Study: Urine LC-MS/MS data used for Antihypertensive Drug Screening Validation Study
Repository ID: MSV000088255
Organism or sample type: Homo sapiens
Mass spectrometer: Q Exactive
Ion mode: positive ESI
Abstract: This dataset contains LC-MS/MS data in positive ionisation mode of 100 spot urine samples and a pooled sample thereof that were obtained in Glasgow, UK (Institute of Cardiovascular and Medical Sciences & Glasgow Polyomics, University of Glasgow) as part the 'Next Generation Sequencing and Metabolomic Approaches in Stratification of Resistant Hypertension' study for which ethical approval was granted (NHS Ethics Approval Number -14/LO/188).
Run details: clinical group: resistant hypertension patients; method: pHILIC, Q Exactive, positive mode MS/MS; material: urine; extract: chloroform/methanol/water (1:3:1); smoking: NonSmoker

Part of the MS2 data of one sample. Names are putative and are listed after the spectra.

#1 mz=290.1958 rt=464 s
85.0285 999 C4H5O2+
290.1982 540 precursor
195.1386 401 C12H19O2+ (C2H9NO3 lost)
93.0700 312 C7H9+
67.0544 306 C5H7+
81.0697 302 C6H9+
79.0545 298 C6H7+
213.1481 297 C12H21O3+ (C2H7NO2 lost)
237.1484 260 C14H21O3+ (2 H2O + NH3 lost)
177.1271 243 C12H17O+
219.1398 238
135.1169 209 C10H15+
95.0856 193 C7H11+
91.0543 188 C7H7+
255.1579 153
69.0700 89 C5H9+
159.1176 83 C12H15+
107.0856 67 C8H11+
#2 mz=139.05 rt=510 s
139.0501 999 precursor
106.0288 318
79.0419 238 C5H5N+•
96.0444 136 C5H6NO+ (HNCO lost)
56.9652 99
78.0338 89 C5H4N+ (CH3NO2 lost)
122.0242 86 C6H4NO2+ (NH3 lost)
95.0363 82 C5H5NO+•
112.0397 51 C5H6NO2+ (HCN lost)
65.0058 50
111.0553 35
53.0027 15 C3HO+ (C3H6N2O lost)
94.0286 14 C5H4NO+ (CH3NO lost)
56.0498 13 C3H6N+ (C3HNO2 lost)
66.0340 12 C4H4N+ (C2H3NO2 lost)
65.0257 12
51.0231 12 C4H3+ (C2H4N2O2 lost)
70.0655 12
#3 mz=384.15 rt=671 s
138.0553 999 C7H8NO2+
96.0442 581 C5H6NO+
204.0857 415 C8H14NO5+
168.0652 275 C8H10NO3+
186.0760 269 C8H12NO4+
126.0551 257 C6H8NO2+
84.0444 204 C4H6NO+
144.0652 163 C6H10NO3+
69.0335 85 C4H5O+
98.0601 57 C5H8NO+
222.0985 35
97.0285 35 C5H5O2+
81.0336 32 C5H5O+
61.0284 32 C2H5O2+
85.0286 32 C4H5O2+
109.0277 24 C6H5O2+
53.0389 16 C4H5+
56.0498 16 C3H6N+
#4 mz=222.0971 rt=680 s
138.0553 999 C7H8NO2+ (CH8O4 lost)
126.0553 525 C6H8NO2+ (C2H8O4 lost)
96.0442 492 C5H6NO+
144.0649 481 C6H10NO3+ (C2H6O3 lost)
84.0444 461 C4H6NO+
186.0762 346 C8H12NO4+ (2 H2O lost)
204.0859 202 C8H14NO5+ (H2O lost)
168.0657 188 C8H10NO3+ (3 H2O lost)
98.0601 175 C5H8NO+
69.0336 127 C4H5O+
60.0447 110 C2H6NO+
97.0287 107 C5H5O2+
81.0338 99 C5H5O+
68.0497 87 C4H6N+
56.0498 64
53.0389 63
70.0649 58 C4H8N+
80.0498 56 C5H6N+

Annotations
1 (290.1958): acylcarnitine; CAR 7:0;O; C14H27NO5; [M+H]+. Only the carbons, unsaturation and extra oxygens of the chain are known.
2 (139.0500): C6H6N2O2, [M+H]+: Nicotinamide N-oxide or an isomer (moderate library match). NC(=O)c1ccc[n+]([O-])c1
3 (384.1500): Neutral formula C14H25NO11 ([M+H]+); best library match Gal.beta.1-4GlcNAc, SMILES CC(=O)NC1C(O)OC(CO)C(OC2OC(CO)C(O)C(O)C2O)C1O. Stereochemistry is not determined.
4 (222.0971): [M+H]+ of N-acetylglucosamine (C8H15NO6); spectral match. O1C(O)C(NC(C)=O)C(O)C(O)C1CO Could also be N-Acetyl-D-Mannosamine (CC(=O)NC(C=O)C(O)C(O)C(O)CO).
